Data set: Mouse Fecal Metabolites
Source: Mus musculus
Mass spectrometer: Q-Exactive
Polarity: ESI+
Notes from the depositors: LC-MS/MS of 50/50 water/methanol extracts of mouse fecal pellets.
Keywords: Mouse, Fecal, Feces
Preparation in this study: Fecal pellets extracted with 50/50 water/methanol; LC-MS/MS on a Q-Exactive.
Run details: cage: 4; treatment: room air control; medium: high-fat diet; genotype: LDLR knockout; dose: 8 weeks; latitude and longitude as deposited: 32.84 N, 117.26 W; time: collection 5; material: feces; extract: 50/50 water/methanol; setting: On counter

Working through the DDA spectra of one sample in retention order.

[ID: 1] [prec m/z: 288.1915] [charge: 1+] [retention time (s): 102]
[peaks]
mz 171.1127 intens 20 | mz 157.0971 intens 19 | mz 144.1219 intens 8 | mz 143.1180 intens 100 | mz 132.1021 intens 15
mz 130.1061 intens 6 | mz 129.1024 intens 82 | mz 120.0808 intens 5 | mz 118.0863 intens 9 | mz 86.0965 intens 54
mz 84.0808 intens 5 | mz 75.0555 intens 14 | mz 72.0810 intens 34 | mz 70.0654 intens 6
Likely formula C13H25N3O4 ([M+H]+, ion C13H26N3O4+). Estimated probability 0.97.
Peaks:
171.1127 = C8H15N2O2+
157.0971 = C7H13N2O2+
143.1180 = C7H15N2O+
132.1021 = C6H14NO2+
129.1024 = C6H13N2O+
120.0808 = C8H10N+
118.0863 = C5H12NO2+
86.0965 = C5H12N+
84.0808 = C5H10N+
75.0555 = C2H7N2O+
72.0810 = C4H10N+
70.0654 = C4H8N+
Chance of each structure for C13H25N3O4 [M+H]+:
Gly-Ile-Val, CCC(C)C(NC(=O)CN)C(=O)NC(C(=O)O)C(C)C, p=0.23
Gly-Leu-Val, CC(C)CC(NC(=O)CN)C(=O)NC(C(=O)O)C(C)C, p=0.07
other, p=0.70

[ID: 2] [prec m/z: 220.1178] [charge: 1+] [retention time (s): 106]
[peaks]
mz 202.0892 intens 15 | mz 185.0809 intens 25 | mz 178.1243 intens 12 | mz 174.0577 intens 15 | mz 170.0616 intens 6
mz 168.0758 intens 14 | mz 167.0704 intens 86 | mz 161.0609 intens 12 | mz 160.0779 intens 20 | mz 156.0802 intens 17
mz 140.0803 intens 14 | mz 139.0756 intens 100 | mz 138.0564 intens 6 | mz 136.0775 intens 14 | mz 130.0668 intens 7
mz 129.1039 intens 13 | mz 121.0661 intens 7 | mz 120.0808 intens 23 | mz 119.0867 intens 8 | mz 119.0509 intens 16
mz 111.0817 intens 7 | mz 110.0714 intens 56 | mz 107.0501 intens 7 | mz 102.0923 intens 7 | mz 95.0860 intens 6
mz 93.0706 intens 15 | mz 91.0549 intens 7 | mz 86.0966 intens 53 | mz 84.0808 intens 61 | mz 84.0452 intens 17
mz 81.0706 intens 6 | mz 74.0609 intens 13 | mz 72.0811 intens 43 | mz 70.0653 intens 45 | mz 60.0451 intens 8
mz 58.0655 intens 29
The ion is C9H18NO5+. Estimated probability 0.99.
Peaks:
185.0809 = C9H13O4+
167.0704 = C9H11O3+
139.0756 = C8H11O2+
107.0501 = C7H7O+
95.0860 = C7H11+
93.0706 = C7H9+
91.0549 = C7H7+
81.0706 = C6H9+

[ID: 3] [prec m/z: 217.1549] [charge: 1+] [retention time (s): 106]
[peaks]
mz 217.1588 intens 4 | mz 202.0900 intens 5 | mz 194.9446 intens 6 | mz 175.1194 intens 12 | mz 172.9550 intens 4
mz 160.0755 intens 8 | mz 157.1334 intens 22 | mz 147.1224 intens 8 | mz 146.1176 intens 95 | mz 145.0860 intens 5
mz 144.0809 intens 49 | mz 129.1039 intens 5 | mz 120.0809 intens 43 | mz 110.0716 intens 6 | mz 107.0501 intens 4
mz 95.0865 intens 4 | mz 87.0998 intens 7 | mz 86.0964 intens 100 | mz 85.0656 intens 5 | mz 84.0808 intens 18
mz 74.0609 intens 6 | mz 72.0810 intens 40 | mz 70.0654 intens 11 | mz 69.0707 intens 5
Likely formula C10H20N2O3 ([M+H]+, ion C10H21N2O3+). Class: Carboxylic acids and derivatives. Estimated probability 0.99.
Peaks:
157.1334 = C8H17N2O+
146.1176 = C7H16NO2+
120.0809 = C8H10N+
107.0501 = C7H7O+
95.0865 = C7H11+
86.0964 = C5H12N+
85.0656 = C5H9O+
84.0808 = C5H10N+
74.0609 = C3H8NO+
72.0810 = C4H10N+
70.0654 = C4H8N+
69.0707 = C5H9+

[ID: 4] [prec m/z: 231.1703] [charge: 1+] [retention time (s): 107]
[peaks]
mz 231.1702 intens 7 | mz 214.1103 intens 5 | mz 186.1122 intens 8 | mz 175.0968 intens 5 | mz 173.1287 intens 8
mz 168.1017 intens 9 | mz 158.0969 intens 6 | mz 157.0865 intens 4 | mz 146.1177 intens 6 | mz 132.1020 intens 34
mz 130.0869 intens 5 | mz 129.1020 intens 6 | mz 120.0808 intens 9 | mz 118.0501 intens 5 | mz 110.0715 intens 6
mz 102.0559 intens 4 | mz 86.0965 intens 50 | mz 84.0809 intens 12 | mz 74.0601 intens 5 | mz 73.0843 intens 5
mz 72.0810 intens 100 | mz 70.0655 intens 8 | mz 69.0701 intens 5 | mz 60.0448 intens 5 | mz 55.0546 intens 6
Level 3: C11H22N2O3 | [M+H]+ | ValylIsoleucine or isomer | CCC(C)C(NC(=O)C(N)C(C)C)C(=O)O. Compound class: Organic acids and derivatives / Carboxylic acids and derivatives.
Peaks:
231.1702 = C11H23N2O3+ precursor
132.1020 = C6H14NO2+
129.1020 = C6H13N2O+
86.0965 = C5H12N+
84.0809 = C5H10N+
74.0601 = C3H8NO+
72.0810 = C4H10N+
70.0655 = C4H8N+
55.0546 = C4H7+

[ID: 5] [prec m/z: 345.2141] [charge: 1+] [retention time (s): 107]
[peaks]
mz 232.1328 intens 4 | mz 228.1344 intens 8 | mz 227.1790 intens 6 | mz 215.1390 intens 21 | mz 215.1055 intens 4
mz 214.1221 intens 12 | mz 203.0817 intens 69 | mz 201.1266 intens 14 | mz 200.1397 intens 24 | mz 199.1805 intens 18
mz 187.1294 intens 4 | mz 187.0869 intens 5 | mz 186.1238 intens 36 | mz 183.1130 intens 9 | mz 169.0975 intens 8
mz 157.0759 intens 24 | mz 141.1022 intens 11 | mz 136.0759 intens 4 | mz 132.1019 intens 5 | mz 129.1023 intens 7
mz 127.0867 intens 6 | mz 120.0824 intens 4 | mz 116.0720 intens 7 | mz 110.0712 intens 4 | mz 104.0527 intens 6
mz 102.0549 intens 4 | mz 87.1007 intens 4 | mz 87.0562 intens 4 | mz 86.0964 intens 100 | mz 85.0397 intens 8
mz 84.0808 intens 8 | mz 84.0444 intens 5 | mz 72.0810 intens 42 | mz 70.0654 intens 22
Likely formula C15H28N4O5 ([M+H]+, ion C15H29N4O5+). Class: Polypeptides. Estimated probability 0.98.
Peaks:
232.1328 = C14H18NO2+
228.1344 = C10H18N3O3+
215.1390 = C10H19N2O3+
214.1221 = C14H16NO+
200.1397 = C9H18N3O2+
199.1805 = C11H23N2O+
187.0869 = C11H11N2O+
186.1238 = C8H16N3O2+
183.1130 = C9H15N2O2+
169.0975 = C8H13N2O2+
157.0759 = C10H9N2+
141.1022 = C7H13N2O+
136.0759 = C8H10NO+
132.1019 = C6H14NO2+
129.1023 = C6H13N2O+
127.0867 = C6H11N2O+
110.0712 = C5H8N3+
102.0549 = C4H8NO2+
87.0562 = C3H7N2O+
86.0964 = C5H12N+
85.0397 = C3H5N2O+
84.0808 = C5H10N+
84.0444 = C4H6NO+
72.0810 = C4H10N+
70.0654 = C4H8N+
Chance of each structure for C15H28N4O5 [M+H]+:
Leu-Asn-Val, CC(C)CC(N)C(=O)NC(CC(N)=O)C(=O)NC(C(=O)O)C(C)C, p=0.11
Ile-Asn-Val, CCC(C)C(N)C(=O)NC(CC(N)=O)C(=O)NC(C(=O)O)C(C)C, p=0.10
other, p=0.79

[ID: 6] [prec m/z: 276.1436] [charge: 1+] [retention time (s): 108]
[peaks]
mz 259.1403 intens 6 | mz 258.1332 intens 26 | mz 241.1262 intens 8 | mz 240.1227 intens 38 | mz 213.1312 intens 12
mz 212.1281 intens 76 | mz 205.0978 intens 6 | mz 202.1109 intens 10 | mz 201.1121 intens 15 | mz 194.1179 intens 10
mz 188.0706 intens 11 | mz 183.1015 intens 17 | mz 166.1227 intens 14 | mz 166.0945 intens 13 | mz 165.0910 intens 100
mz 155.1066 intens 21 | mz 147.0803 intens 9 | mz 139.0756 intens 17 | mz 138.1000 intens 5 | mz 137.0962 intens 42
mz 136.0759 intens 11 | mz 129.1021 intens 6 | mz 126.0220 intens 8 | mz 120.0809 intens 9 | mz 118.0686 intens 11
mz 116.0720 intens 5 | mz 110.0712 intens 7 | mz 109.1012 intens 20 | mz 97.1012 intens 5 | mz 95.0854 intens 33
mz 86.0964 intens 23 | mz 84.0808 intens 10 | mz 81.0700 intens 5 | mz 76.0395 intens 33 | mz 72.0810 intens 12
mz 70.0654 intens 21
Likely formula C12H21NO6 ([M+H]+, ion C12H22NO6+). Class: Carboxylic acids and derivatives. Estimated probability 0.98.
Peaks:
258.1332 = C12H20NO5+
240.1227 = C12H18NO4+
212.1281 = C11H18NO3+
201.1121 = C10H17O4+
194.1179 = C11H16NO2+
188.0706 = C11H10NO2+
183.1015 = C10H15O3+
166.1227 = C10H16NO+
165.0910 = C10H13O2+
155.1066 = C9H15O2+
147.0803 = C10H11O+
139.0756 = C8H11O2+
137.0962 = C9H13O+
136.0759 = C8H10NO+
120.0809 = C8H10N+
109.1012 = C8H13+
97.1012 = C7H13+
95.0854 = C7H11+
86.0964 = C5H12N+
84.0808 = C5H10N+
81.0700 = C6H9+
76.0395 = C2H6NO2+
72.0810 = C4H10N+
70.0654 = C4H8N+

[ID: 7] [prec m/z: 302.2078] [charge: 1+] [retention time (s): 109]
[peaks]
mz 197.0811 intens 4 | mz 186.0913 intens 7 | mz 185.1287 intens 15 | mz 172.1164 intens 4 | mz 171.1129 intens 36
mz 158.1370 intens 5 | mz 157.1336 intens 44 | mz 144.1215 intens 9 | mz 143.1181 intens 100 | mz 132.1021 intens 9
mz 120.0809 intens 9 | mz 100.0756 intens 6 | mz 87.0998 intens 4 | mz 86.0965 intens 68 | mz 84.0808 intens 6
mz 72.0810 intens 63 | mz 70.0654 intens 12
Likely formula C14H27N3O4 ([M+H]+, ion C14H28N3O4+). Estimated probability 0.98.
Peaks:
185.1287 = C9H17N2O2+
171.1129 = C8H15N2O2+
157.1336 = C8H17N2O+
143.1181 = C7H15N2O+
132.1021 = C6H14NO2+
120.0809 = C8H10N+
100.0756 = C5H10NO+
86.0965 = C5H12N+
84.0808 = C5H10N+
72.0810 = C4H10N+
70.0654 = C4H8N+
Chance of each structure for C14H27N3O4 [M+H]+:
Ala-Val-Ile, CCC(C)C(NC(=O)C(NC(=O)C(C)N)C(C)C)C(=O)O, p=0.17
Ala-Val-Leu, CC(C)CC(NC(=O)C(NC(=O)C(C)N)C(C)C)C(=O)O, p=0.12
other, p=0.71

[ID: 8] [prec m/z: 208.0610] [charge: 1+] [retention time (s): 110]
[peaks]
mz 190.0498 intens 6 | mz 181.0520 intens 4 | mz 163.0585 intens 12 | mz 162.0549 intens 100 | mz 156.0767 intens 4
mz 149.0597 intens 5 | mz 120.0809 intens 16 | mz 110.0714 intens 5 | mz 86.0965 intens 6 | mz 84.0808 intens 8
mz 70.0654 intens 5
Likely formula C10H9NO4 ([M+H]+, ion C10H10NO4+). Estimated probability 0.91.
Peaks:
190.0498 = C10H8NO3+
162.0549 = C9H8NO2+
149.0597 = C9H9O2+
120.0809 = C8H10N+
Chance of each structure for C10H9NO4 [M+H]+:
2-(6-hydroxy-2-oxo-1,3-dihydroindol-3-yl)acetic acid, O=C(O)CC1C(=O)Nc2cc(O)ccc21, p=0.23
2-(5-hydroxy-2-oxo-1,3-dihydroindol-3-yl)acetic acid, O=C(O)CC1C(=O)Nc2ccc(O)cc21 (in silico), p=0.08
other, p=0.69
